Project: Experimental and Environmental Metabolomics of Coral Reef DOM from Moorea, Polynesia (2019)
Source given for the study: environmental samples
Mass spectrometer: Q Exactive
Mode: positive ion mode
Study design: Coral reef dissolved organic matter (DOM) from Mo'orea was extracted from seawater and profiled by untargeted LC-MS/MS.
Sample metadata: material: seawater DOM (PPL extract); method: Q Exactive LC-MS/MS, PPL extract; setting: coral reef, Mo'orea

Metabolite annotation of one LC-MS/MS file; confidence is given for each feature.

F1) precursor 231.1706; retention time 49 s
86.0966 43 C5H12N+ (loss of C6H11NO3)
100.0758 9 C5H10NO+ (loss of C6H13NO2)
104.1071 7 C5H14NO+ (loss of C6H9NO2)
111.0442 10 C6H7O2+ (loss of C5H16N2O)
128.0708 17 C6H10NO2+ (loss of C5H13NO)
168.1384 13 C10H18NO+ (loss of CH5NO2)
186.1490 21 C10H20NO2+ (loss of CH3NO)
196.1334 43 C11H18NO2+ (loss of H2O + NH3)
214.1440 100 C11H20NO3+ (loss of NH3)
231.1711 16 C11H23N2O3+ (precursor)
Result: Ion C11H23N2O3+, likely [M+H]+ of C11H22N2O3; structure open. Likely class: Fatty Acyls. (p = 0.73).
Possible structures for C11H22N2O3 [M+H]+ (probability): NC(=O)CCCCC(=O)NCCCCCO (in silico): 0.14; none of these: 0.86

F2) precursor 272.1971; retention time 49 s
83.0857 36 C6H11+ (loss of C7H15N3O3)
100.1122 22 C6H14N+ (loss of C7H12N2O3)
111.0442 6 C6H7O2+ (loss of C7H19N3O)
128.0708 13 C6H10NO2+ (loss of C7H16N2O)
128.1071 100 C7H14NO+ (loss of C6H12N2O2)
145.1336 18 C7H17N2O+ (loss of C6H9NO2)
209.1657 9 C12H21N2O+ (loss of CH5NO2)
227.1757 42 C12H23N2O2+ (loss of CH3NO)
255.1706 98 C13H23N2O3+ (loss of NH3)
272.1956 25 C13H26N3O3+ (precursor)
Result: The ion is C13H26N3O3+. Likely class: Carboxylic acids and derivatives. (p = 0.96)

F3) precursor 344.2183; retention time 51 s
85.0286 47 C4H5O2+
87.0442 79 C4H7O2+
97.0285 72 C5H5O2+
100.0394 37 C4H6NO2+
100.1122 35 C6H14N+
127.0391 70 C6H7O3+
182.1178 100 C10H16NO2+ (loss of C6H14N2O3)
210.1491 31 C12H20NO2+ (loss of C4H10N2O3)
309.1809 43 C16H25N2O4+ (loss of H2O + NH3)
327.1920 52 C16H27N2O5+ (loss of NH3)
Result: Ion formula probably C16H30N3O5+. (p = 0.84)

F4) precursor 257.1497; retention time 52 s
95.0494 11 C6H7O+ (loss of C6H14N2O3)
100.0758 9 C5H10NO+ (loss of C7H11NO3)
111.0443 11 C6H7O2+ (loss of C6H14N2O2)
112.0759 25 C6H10NO+ (loss of C6H11NO3)
128.0708 22 C6H10NO2+ (loss of C6H11NO2)
194.1163 10
212.1276 13 C11H18NO3+ (loss of CH3NO)
222.1127 20 C12H16NO3+ (loss of H2O + NH3)
240.1232 100 C12H18NO4+ (loss of NH3)
257.1532 33
Result: The ion is C12H21N2O4+. (p = 0.99)

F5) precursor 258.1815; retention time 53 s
96.0809 15 C6H10N+ (loss of C6H14N2O3)
100.0757 6 C5H10NO+ (loss of C7H14N2O2)
111.0442 5 C6H7O2+ (loss of C6H17N3O)
114.0915 100 C6H12NO+ (loss of C6H12N2O2)
128.0708 19 C6H10NO2+ (loss of C6H14N2O)
131.1181 8 C6H15N2O+ (loss of C6H9NO2)
206.1178 8
224.1284 14
241.1552 38 C12H21N2O3+ (loss of NH3)
258.1816 21 C12H24N3O3+ (precursor)
Result: Ion C12H24N3O3+, likely [M+H]+ of C12H23N3O3; structure open. Likely class: Fatty Acyls. (p = 0.97).
Possible structures for C12H23N3O3 [M+H]+ (probability): NC(=O)CCCCCNC(=O)CCCCC(N)=O (in silico): 0.18; none of these: 0.82

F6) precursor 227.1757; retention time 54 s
83.0857 4
86.0602 3
100.1121 100 C6H14N+ (loss of C6H9NO2)
209.1651 31 C12H21N2O+ (loss of H2O)
227.1756 48 C12H23N2O2+ (precursor)
Result: The ion is C12H23N2O2+. (p = 1.00)

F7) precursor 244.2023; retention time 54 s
83.0857 3
100.0758 3
100.1121 90 C6H14N+ (loss of C6H12N2O2)
111.0441 2
117.1387 5 C6H17N2+ (loss of C6H9NO2)
128.0707 5 C6H10NO2+ (loss of C6H16N2)
209.1651 27 C12H21N2O+ (loss of H2O + NH3)
227.1757 22 C12H23N2O2+ (loss of NH3)
244.2022 100 C12H26N3O2+ (precursor)
Result: The ion is C12H26N3O2+. (p = 1.00)

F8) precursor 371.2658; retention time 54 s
100.1121 15 C6H14N+
128.0707 17 C6H10NO2+
182.1541 23 C11H20NO+ (loss of C7H15N3O3)
209.1651 10 C12H21N2O+ (loss of C6H14N2O3)
210.1490 100 C12H20NO2+ (loss of C6H15N3O2)
227.1756 23 C12H23N2O2+ (loss of C6H12N2O2)
244.2022 19 C12H26N3O2+ (loss of C6H9NO2)
337.2124 30
354.2391 37 C18H32N3O4+ (loss of NH3)
371.2657 28 C18H35N4O4+ (precursor)
Result: The ion is C18H35N4O4+. (p = 1.00)
